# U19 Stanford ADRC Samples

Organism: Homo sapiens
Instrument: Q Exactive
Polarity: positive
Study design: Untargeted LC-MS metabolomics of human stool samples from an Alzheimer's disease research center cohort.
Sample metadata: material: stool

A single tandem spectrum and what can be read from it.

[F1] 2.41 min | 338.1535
mass=122.071, height=100 <C6H8N3+>; mass=154.044, height=89 <C6H8N3S+ (loss of C10H16O3)>; mass=338.153, height=83 <C16H24N3O3S+ precursor>; mass=156.059, height=30 <C6H10N3S+ (loss of C10H14O3)>; mass=155.052, height=15 <C6H9N3S+•>; mass=222.113, height=12 <C12H16NO3+ (loss of C4H8N2S)>; mass=237.123, height=9 <C12H17N2O3+ (loss of C4H7NS)>; mass=150.055, height=9 <C8H8NO2+ (loss of C8H16N2OS)>; mass=123.080, height=8; mass=123.075, height=5; mass=212.129, height=5 <C11H18NO3+ (loss of C5H6N2S)>; mass=210.113, height=5 <C11H16NO3+ (loss of C5H8N2S)>; mass=321.130, height=4; mass=101.060, height=4 <C5H9O2+>; mass=109.065, height=4 <C7H9O+>; mass=84.081, height=4 <C5H10N+>; mass=81.045, height=4 <C4H5N2+>; mass=70.065, height=4
Annotation: Formula only (level 4): C16H23N3O3S, [M+H]+.
